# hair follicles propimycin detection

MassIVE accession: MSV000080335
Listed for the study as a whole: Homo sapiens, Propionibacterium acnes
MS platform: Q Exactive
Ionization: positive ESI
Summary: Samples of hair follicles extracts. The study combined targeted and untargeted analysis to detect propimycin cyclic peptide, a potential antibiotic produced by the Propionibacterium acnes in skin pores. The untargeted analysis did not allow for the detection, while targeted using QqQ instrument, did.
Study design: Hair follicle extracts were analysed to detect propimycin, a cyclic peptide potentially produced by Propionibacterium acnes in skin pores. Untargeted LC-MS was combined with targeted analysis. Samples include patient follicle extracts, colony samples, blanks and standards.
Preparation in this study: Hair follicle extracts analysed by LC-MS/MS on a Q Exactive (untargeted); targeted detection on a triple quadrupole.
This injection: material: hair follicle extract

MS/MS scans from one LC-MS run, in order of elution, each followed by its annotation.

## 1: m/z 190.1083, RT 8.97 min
80.0497: 1561 [C5H6N+], 107.0604: 1354 [C6H7N2+ (loss of C3H5N3)]
108.0559: 1108 [C5H6N3+ (loss of C4H6N2)], 121.1011: 540
124.0870: 1194 [C6H10N3+ (loss of C3H2N2)], 135.1168: 567
148.0867: 1587 [C8H10N3+ (loss of CH2N2)], 149.0822: 10000 [C7H9N4+ (loss of C2H3N)]
150.0867: 548, 190.1074: 1088 [C9H12N5+ precursor]
What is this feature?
Ion formula C9H12N5+; adduct and structure open. Confidence 0.97.

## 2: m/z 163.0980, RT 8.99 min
81.0449: 4417 [C4H5N2+ (loss of C4H6N2)], 82.0527: 4255
83.0605: 844 [C4H7N2+ (loss of C4H4N2)], 95.0603: 1101 [C5H7N2+ (loss of C3H4N2)]
121.0634: 963, 122.0713: 10000 [C6H8N3+ (loss of C2H3N)]
123.0795: 3806 [C6H9N3+•], 136.0869: 4246 [C7H10N3+ (loss of HCN)]
140.0818: 2566, 163.0978: 8657 [C8H11N4+ precursor]
What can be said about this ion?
Ion formula C8H11N4+; adduct and structure open. Confidence 1.00.

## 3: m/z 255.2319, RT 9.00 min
81.0700: 7261 [C6H9+], 83.0857: 10000 [C6H11+]
95.0855: 7241 [C7H11+], 97.1012: 8398 [C7H13+]
107.0855: 4878 [C8H11+], 109.1012: 4539 [C8H13+]
121.1012: 6187, 135.1168: 7231
149.1326: 6572, 219.2109: 7993 [C16H27+ (loss of 2 H2O)]
What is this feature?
Ion formula C16H31O2+; adduct and structure open. Class: Fatty Acyls. Confidence 1.00.

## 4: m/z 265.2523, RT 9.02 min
81.0701: 7231 [C6H9+], 83.0857: 4873 [C6H11+]
85.1013: 2896 [C6H13+], 95.0856: 10000 [C7H11+]
97.1012: 5103 [C7H13+], 109.1012: 5645 [C8H13+]
121.1012: 3184, 123.1168: 2583
135.1169: 2993, 265.2522: 7520 [C18H33O+ precursor]
What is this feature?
Ion formula C18H33O+; adduct and structure open. Confidence 1.00.

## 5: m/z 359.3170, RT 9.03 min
81.0701: 5742 [C6H9+], 83.0857: 3308 [C6H11+]
85.1013: 6206 [C6H13+], 95.0856: 8428 [C7H11+]
97.1013: 3848 [C7H13+], 109.1012: 5366 [C8H13+]
111.1169: 1913 [C8H15+], 123.1168: 2764
341.3051: 10000 [C21H41O3+ (loss of H2O)], 342.3083: 2747
Best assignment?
Level 3: C21H42O4 | [M+H]+ | MG 18:0 or isomer. The spectrum gives chain length, not branching or attachment site. Belongs to monoacylglycerol.

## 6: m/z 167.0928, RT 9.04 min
124.0870: 1030 [C6H10N3+ (loss of HNCO)], 125.0822: 10000 [C5H9N4+ (loss of C2H2O)]
126.0860: 632, 167.0926: 1190 [C7H11N4O+ precursor]
Best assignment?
C7H11N4O+; most likely C7H10N4O as [M+H]+. No structure assigned. Class: Organonitrogen compounds. Confidence 0.95.
Structure candidates for C7H10N4O [M+H]+, most likely first: CC(=O)Nc1nc(C)nc(C)n1 (in silico) 0.06; CC(=O)Nc1nnc(C)c(C)n1 (in silico) 0.05; N-[6-(methylamino)pyrimidin-4-yl]acetamide, CNc1cc(NC(C)=O)ncn1 0.04; other 0.85

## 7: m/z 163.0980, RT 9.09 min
81.0449: 4309 [C4H5N2+ (loss of C4H6N2)], 82.0527: 4290
83.0605: 907 [C4H7N2+ (loss of C4H4N2)], 95.0604: 1094 [C5H7N2+ (loss of C3H4N2)]
97.0760: 834 [C5H9N2+ (loss of C3H2N2)], 122.0713: 10000 [C6H8N3+ (loss of C2H3N)]
123.0794: 4055 [C6H9N3+•], 136.0869: 4646 [C7H10N3+ (loss of HCN)]
140.0818: 2083, 163.0979: 9146 [C8H11N4+ precursor]
Annotation?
Ion formula C8H11N4+; adduct and structure open. Confidence 1.00.

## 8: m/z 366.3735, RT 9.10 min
81.0701: 1160 [C6H9+], 83.0857: 7476 [C6H11+]
85.1013: 2727 [C6H13+], 95.0855: 1092 [C7H11+]
97.1012: 10000 [C7H13+], 98.1045: 867
111.1168: 5498 [C8H15+], 125.1325: 1886 [C9H17+]
349.3465: 688 [C24H45O+ (loss of NH3)], 366.3732: 1445 [C24H48NO+ precursor]
Which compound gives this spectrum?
Ion formula C24H48NO+; adduct and structure open. Confidence 0.99.

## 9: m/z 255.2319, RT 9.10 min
81.0700: 7808 [C6H9+], 83.0856: 10000 [C6H11+]
95.0855: 7271 [C7H11+], 97.1012: 7939 [C7H13+]
107.0855: 4900 [C8H11+], 109.1012: 4333 [C8H13+]
121.1011: 6494, 135.1167: 7515
149.1325: 6670, 219.2108: 7607 [C16H27+ (loss of 2 H2O)]
What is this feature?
Ion formula C16H31O2+; adduct and structure open. Class: Fatty Acyls. Confidence 1.00.

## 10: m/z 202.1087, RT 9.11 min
79.0293: 414 [C4H3N2+], 93.0448: 530 [C5H5N2+]
119.0604: 210, 120.0557: 1571 [C6H6N3+ (loss of C4H6N2)]
121.0643: 366, 134.0713: 349
161.0823: 10000 [C8H9N4+ (loss of C2H3N)], 162.0868: 992
179.0928: 1123, 202.1087: 1740 [C10H12N5+ precursor]
Best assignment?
Ion formula C10H12N5+; adduct and structure open. Confidence 0.99.

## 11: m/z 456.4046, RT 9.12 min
85.0285: 10000 [C4H5O2+], 86.0319: 407
95.0857: 273, 109.1013: 249
144.1022: 305, 397.3320: 597 [C24H45O4+ (loss of C3H9N)]
398.3357: 227, 447.3465: 258
456.4047: 6455 [C27H54NO4+ precursor]
Identity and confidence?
CAR 20:0, C27H53NO4, [M+H]+; acylcarnitine by its class-specific fragments.

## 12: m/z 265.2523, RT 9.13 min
81.0701: 7422 [C6H9+], 83.0857: 5312 [C6H11+]
85.1013: 2480 [C6H13+], 95.0855: 10000 [C7H11+]
97.1012: 5303 [C7H13+], 109.1012: 5625 [C8H13+]
121.1012: 3105, 135.1168: 3228
247.2419: 2864 [C18H31+ (loss of H2O)], 265.2524: 8560 [C18H33O+ precursor]
Annotation?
Ion formula C18H33O+; adduct and structure open. Confidence 1.00.

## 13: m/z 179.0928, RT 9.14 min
81.0449: 809 [C4H5N2+ (loss of C4H6N2O)], 95.0604: 2273 [C5H7N2+ (loss of C3H4N2O)]
110.0714: 710 [C5H8N3+ (loss of C3H3NO)], 120.0556: 652 [C6H6N3+ (loss of C2H5NO)]
122.0713: 591 [C6H8N3+ (loss of C2H3NO)], 137.0822: 10000 [C6H9N4+ (loss of C2H2O)]
138.0862: 801, 161.0600: 1046
161.0818: 557 [C8H9N4+ (loss of H2O)], 179.0928: 2018 [C8H11N4O+ precursor]
Best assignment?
Ion formula C8H11N4O+; adduct and structure open. Confidence 0.96.

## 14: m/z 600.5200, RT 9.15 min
81.0701: 3987 [C6H9+], 83.0857: 3062 [C6H11+]
95.0855: 4592 [C7H11+], 109.1013: 2637 [C8H13+]
285.2419: 10000 [C17H33O3+], 299.2571: 3623 [C18H35O3+]
311.2574: 5718 [C19H35O3+], 313.2732: 4822 [C19H37O3+]
565.4829: 7373 [C35H65O5+ (loss of H2O + NH3)], 566.4859: 3628
What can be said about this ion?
Ion formula C35H70NO6+; adduct and structure open. Class: Glycerolipids. Confidence 0.98.

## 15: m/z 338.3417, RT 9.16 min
81.0701: 3474 [C6H9+], 83.0857: 7930 [C6H11+]
85.1013: 8003 [C6H13+], 95.0856: 3899 [C7H11+]
97.1012: 10000 [C7H13+], 109.1012: 2544 [C8H13+]
111.1168: 4902 [C8H15+], 135.1168: 3289
321.3148: 2903 [C22H41O+ (loss of NH3)], 338.3415: 6533 [C22H44NO+ precursor]
Identity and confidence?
Ion formula C22H44NO+; adduct and structure open. Confidence 1.00.

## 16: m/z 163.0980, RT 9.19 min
81.0449: 4438 [C4H5N2+ (loss of C4H6N2)], 82.0527: 4780
95.0604: 1190 [C5H7N2+ (loss of C3H4N2)], 97.0761: 847 [C5H9N2+ (loss of C3H2N2)]
121.0634: 972, 122.0713: 10000 [C6H8N3+ (loss of C2H3N)]
123.0795: 3762 [C6H9N3+•], 136.0869: 4822 [C7H10N3+ (loss of HCN)]
140.0817: 2335, 163.0979: 8340 [C8H11N4+ precursor]
Annotation?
Ion formula C8H11N4+; adduct and structure open. Confidence 1.00.

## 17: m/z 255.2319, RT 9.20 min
81.0700: 7686 [C6H9+], 83.0856: 10000 [C6H11+]
95.0855: 7256 [C7H11+], 97.1012: 8110 [C7H13+]
107.0855: 4744 [C8H11+], 121.1011: 6689
135.1168: 7559, 149.1325: 6890
163.1481: 4636, 219.2108: 8945 [C16H27+ (loss of 2 H2O)]
Identity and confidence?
Ion formula C16H31O2+; adduct and structure open. Class: Fatty Acyls. Confidence 1.00.

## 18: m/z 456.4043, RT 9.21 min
85.0285: 10000 [C4H5O2+], 86.0318: 458
95.0855: 206, 144.1020: 296
397.3312: 566 [C24H45O4+ (loss of C3H9N)], 447.3482: 232
456.4047: 5884 [C27H54NO4+ precursor]
What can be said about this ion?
Fragments are those of a acylcarnitine. Mass fits CAR 20:0, C27H53NO4, as [M+H]+. Branching and the place of the chain on the backbone are not determined.

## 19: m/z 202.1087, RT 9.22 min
79.0293: 390, 93.0448: 544 [C5H5N2+]
119.0603: 220, 120.0557: 1675 [C6H6N3+ (loss of C4H6N2)]
121.0643: 343, 134.0713: 421 [C7H8N3+ (loss of C3H4N2)]
161.0823: 10000 [C8H9N4+ (loss of C2H3N)], 162.0869: 1000
179.0928: 1198, 202.1086: 1738 [C10H12N5+ precursor]
What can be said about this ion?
Ion formula C10H12N5+; adduct and structure open. Confidence 0.99.

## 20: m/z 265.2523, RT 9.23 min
81.0700: 7305 [C6H9+], 83.0857: 5054 [C6H11+]
85.1013: 2793 [C6H13+], 95.0855: 10000 [C7H11+]
97.1012: 5015 [C7H13+], 109.1012: 5669 [C8H13+]
121.1012: 2993, 135.1168: 2812
247.2418: 2590 [C18H31+ (loss of H2O)], 265.2523: 6567 [C18H33O+ precursor]
Identity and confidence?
Ion formula C18H33O+; adduct and structure open. Confidence 1.00.

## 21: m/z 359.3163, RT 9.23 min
81.0701: 6367 [C6H9+], 83.0857: 4119 [C6H11+]
85.1013: 7109 [C6H13+], 95.0856: 10000 [C7H11+]
97.1012: 5347 [C7H13+], 109.1012: 4949 [C8H13+]
111.1169: 2271 [C8H15+], 123.1168: 2839
341.3054: 9443 [C21H41O3+ (loss of H2O)], 342.3083: 3191
What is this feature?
Level 3: C21H42O4 | [M+H]+ | MG 18:0 or isomer. The spectrum gives chain length, not branching or attachment site. Compound class: monoacylglycerol.

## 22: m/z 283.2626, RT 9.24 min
81.0701: 8394 [C6H9+], 83.0857: 9741 [C6H11+]
85.1013: 6860 [C6H13+], 95.0856: 9966 [C7H11+]
97.1012: 10000 [C7H13+], 109.1012: 6387 [C8H13+]
121.1012: 7036, 135.1168: 8730
149.1326: 6504, 247.2420: 6431 [C18H31+ (loss of 2 H2O)]
Identity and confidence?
Ion formula C18H35O2+; adduct and structure open. Confidence 1.00.

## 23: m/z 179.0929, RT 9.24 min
81.0449: 766 [C4H5N2+ (loss of C4H6N2O)], 95.0604: 2281 [C5H7N2+ (loss of C3H4N2O)]
110.0713: 756 [C5H8N3+ (loss of C3H3NO)], 120.0557: 599 [C6H6N3+ (loss of C2H5NO)]
122.0713: 598 [C6H8N3+ (loss of C2H3NO)], 137.0822: 10000 [C6H9N4+ (loss of C2H2O)]
138.0863: 764, 138.1021: 548
161.0599: 839, 179.0929: 1844 [C8H11N4O+ precursor]
What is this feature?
Ion formula C8H11N4O+; adduct and structure open. Confidence 0.96.

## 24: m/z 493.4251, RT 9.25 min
81.0701: 6763 [C6H9+], 83.0857: 4709 [C6H11+]
85.1013: 2817 [C6H13+], 95.0855: 10000 [C7H11+]
97.1012: 2954 [C7H13+], 109.1012: 6099 [C8H13+]
121.1012: 5635, 123.1168: 2510
135.1169: 3894, 493.4264: 9624 [C31H57O4+ precursor]
Which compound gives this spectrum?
C31H57O4+; most likely C31H58O5 as [M+H-H2O]+. No structure assigned. Class: Glycerolipids. Confidence 0.91.

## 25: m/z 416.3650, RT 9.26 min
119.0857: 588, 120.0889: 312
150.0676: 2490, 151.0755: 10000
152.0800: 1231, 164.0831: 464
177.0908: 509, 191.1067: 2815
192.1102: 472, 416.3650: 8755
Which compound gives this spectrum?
No confident match or formula.

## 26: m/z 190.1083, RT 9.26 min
80.0497: 1423 [C5H6N+], 107.0604: 1777 [C6H7N2+ (loss of C3H5N3)]
108.0559: 933 [C5H6N3+ (loss of C4H6N2)], 122.0714: 436 [C6H8N3+ (loss of C3H4N2)]
124.0870: 1161 [C6H10N3+ (loss of C3H2N2)], 148.0869: 1702 [C8H10N3+ (loss of CH2N2)]
149.0822: 10000 [C7H9N4+ (loss of C2H3N)], 150.0887: 576
173.0822: 425 [C9H9N4+ (loss of NH3)], 190.1116: 1002
Annotation?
Ion formula C9H12N5+; adduct and structure open. Confidence 0.97.

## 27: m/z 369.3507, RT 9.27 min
81.0701: 3818 [C6H9+], 83.0856: 2024 [C6H11+]
95.0855: 4893 [C7H11+], 109.1012: 5093 [C8H13+]
135.1167: 4187, 147.1169: 6997 [C11H15+]
149.1326: 2333, 161.1325: 5352 [C12H17+]
175.1482: 2279 [C13H19+], 369.3501: 10000 [C27H45+ precursor]
Which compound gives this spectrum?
Ion formula C27H45+; adduct and structure open. Class: Steroids and steroid derivatives. Confidence 1.00.

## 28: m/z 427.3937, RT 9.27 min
81.0701: 8140 [C6H9+], 95.0856: 10000 [C7H11+]
107.0855: 4436 [C8H11+], 109.1012: 8101 [C8H13+]
121.1012: 4678, 123.1168: 4778
135.1168: 4194, 149.1326: 4470
229.1952: 3379 [C17H25+], 409.3829: 6235 [C30H49+ (loss of H2O)]
What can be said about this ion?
C30H51O+; most likely C30H50O as [M+H]+. No structure assigned. Class: Prenol lipids. Confidence 0.92.
Structure candidates for C30H50O [M+H]+, most likely first: Friedelin, CC1C(=O)CCC2C1(C)CCC1C2(C)CCC2(C)C3CC(C)(C)CCC3(C)CCC12C 0.48; Germanicol, CC1(C)C=C2C3CCC4C5(C)CCC(O)C(C)(C)C5CCC4(C)C3(C)CCC2(C)CC1 0.08; CC1C(=O)CCC2C1(C)CCC1(C)C3(C)CCC4(C)CCC(C)(C)CC4C3CCC21C 0.05; CC1CC(C)(C)CC2C1CCC1(C)C3CCC4(C)C(C)C(=O)CCC4C3(C)CCC21C 0.03; other 0.36

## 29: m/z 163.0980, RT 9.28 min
81.0449: 4365 [C4H5N2+ (loss of C4H6N2)], 82.0527: 4458
95.0604: 1158 [C5H7N2+ (loss of C3H4N2)], 97.0761: 919 [C5H9N2+ (loss of C3H2N2)]
121.0634: 938, 122.0713: 10000 [C6H8N3+ (loss of C2H3N)]
123.0795: 4006 [C6H9N3+•], 136.0870: 4937 [C7H10N3+ (loss of HCN)]
140.0818: 2433, 163.0979: 8521 [C8H11N4+ precursor]
What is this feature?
Ion formula C8H11N4+; adduct and structure open. Confidence 1.00.

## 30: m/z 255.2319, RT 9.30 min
81.0701: 7534 [C6H9+], 83.0857: 10000 [C6H11+]
95.0856: 7290 [C7H11+], 97.1012: 7881 [C7H13+]
107.0855: 4883 [C8H11+], 109.1012: 4978 [C8H13+]
121.1012: 6421, 135.1168: 7612
149.1326: 6504, 219.2109: 8120 [C16H27+ (loss of 2 H2O)]
What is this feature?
Ion formula C16H31O2+; adduct and structure open. Class: Fatty Acyls. Confidence 1.00.

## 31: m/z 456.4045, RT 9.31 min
85.0285: 10000 [C4H5O2+], 86.0318: 467
144.1019: 354, 397.3316: 480 [C24H45O4+ (loss of C3H9N)]
447.3472: 224, 456.4048: 5229 [C27H54NO4+ precursor]
Annotation?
Fragments are those of a acylcarnitine. Mass fits CAR 20:0, C27H53NO4, as [M+H]+. The spectrum gives chain length, not branching or attachment site.

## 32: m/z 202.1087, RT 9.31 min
79.0293: 425 [C4H3N2+], 93.0448: 581 [C5H5N2+]
119.0606: 256, 120.0557: 1652 [C6H6N3+ (loss of C4H6N2)]
121.0643: 393, 134.0713: 436 [C7H8N3+ (loss of C3H4N2)]
161.0823: 10000 [C8H9N4+ (loss of C2H3N)], 162.0868: 1024
179.0928: 1176, 202.1087: 1840 [C10H12N5+ precursor]
What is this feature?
Ion formula C10H12N5+; adduct and structure open. Confidence 0.99.

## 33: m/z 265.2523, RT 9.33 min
81.0700: 7295 [C6H9+], 83.0857: 5210 [C6H11+]
85.1013: 2808 [C6H13+], 95.0856: 10000 [C7H11+]
97.1012: 4895 [C7H13+], 109.1012: 5557 [C8H13+]
121.1011: 3140, 135.1167: 3101
247.2418: 2837 [C18H31+ (loss of H2O)], 265.2523: 7197 [C18H33O+ precursor]
What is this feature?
Ion formula C18H33O+; adduct and structure open. Confidence 1.00.

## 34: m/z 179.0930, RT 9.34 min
81.0449: 947 [C4H5N2+ (loss of C4H6N2O)], 95.0604: 2369 [C5H7N2+ (loss of C3H4N2O)]
96.0556: 717 [C4H6N3+ (loss of C4H5NO)], 110.0714: 911 [C5H8N3+ (loss of C3H3NO)]
122.0713: 780 [C6H8N3+ (loss of C2H3NO)], 137.0822: 10000 [C6H9N4+ (loss of C2H2O)]
138.0861: 681, 161.0600: 1040
161.0818: 661 [C8H9N4+ (loss of H2O)], 179.0929: 1960 [C8H11N4O+ precursor]
Which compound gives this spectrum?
Ion formula C8H11N4O+; adduct and structure open. Confidence 0.96.

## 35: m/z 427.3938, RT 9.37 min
81.0701: 5635 [C6H9+], 95.0856: 7397 [C7H11+]
109.1012: 6445 [C8H13+], 135.1169: 4121
149.1326: 4131, 215.1797: 4055 [C16H23+]
229.1952: 4570 [C17H25+], 409.3830: 10000 [C30H49+ (loss of H2O)]
410.3864: 4346, 427.3937: 4629 [C30H51O+ precursor]
Best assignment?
C30H51O+; most likely C30H50O as [M+H]+. No structure assigned. Confidence 0.94.
Structure candidates for C30H50O [M+H]+, most likely first: Citrostadienol, CC=C(CCC(C)C1CCC2C3=CCC4C(C)C(O)CCC4(C)C3CCC21C)C(C)C 0.14; obtusifoliol, C=C(CCC(C)C1CCC2(C)C3=C(CCC12C)C1(C)CCC(O)C(C)C1CC3)C(C)C 0.07; other 0.79

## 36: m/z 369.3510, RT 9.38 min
81.0700: 3979 [C6H9+], 83.0857: 2278 [C6H11+]
95.0856: 5269 [C7H11+], 109.1013: 4519 [C8H13+]
133.1012: 2144 [C10H13+], 135.1168: 4702
147.1169: 7539 [C11H15+], 161.1326: 5718 [C12H17+]
175.1484: 2300 [C13H19+], 369.3504: 10000 [C27H45+ precursor]
Identity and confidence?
Ion formula C27H45+; adduct and structure open. Class: Steroids and steroid derivatives. Confidence 1.00.

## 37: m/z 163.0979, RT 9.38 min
81.0449: 4465 [C4H5N2+ (loss of C4H6N2)], 82.0527: 4509
83.0605: 873 [C4H7N2+ (loss of C4H4N2)], 95.0604: 1163 [C5H7N2+ (loss of C3H4N2)]
121.0634: 928, 122.0713: 10000 [C6H8N3+ (loss of C2H3N)]
123.0794: 3960 [C6H9N3+•], 136.0869: 4846 [C7H10N3+ (loss of HCN)]
140.0818: 2250, 163.0979: 8618 [C8H11N4+ precursor]
Annotation?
Ion formula C8H11N4+; adduct and structure open. Confidence 1.00.

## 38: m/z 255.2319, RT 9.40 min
81.0701: 7446 [C6H9+], 83.0857: 10000 [C6H11+]
95.0856: 6895 [C7H11+], 97.1012: 7700 [C7H13+]
107.0856: 4651 [C8H11+], 109.1012: 4619 [C8H13+]
121.1012: 6064, 135.1168: 7056
149.1326: 6333, 219.2109: 7935 [C16H27+ (loss of 2 H2O)]
Identity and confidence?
Ion formula C16H31O2+; adduct and structure open. Class: Fatty Acyls. Confidence 1.00.
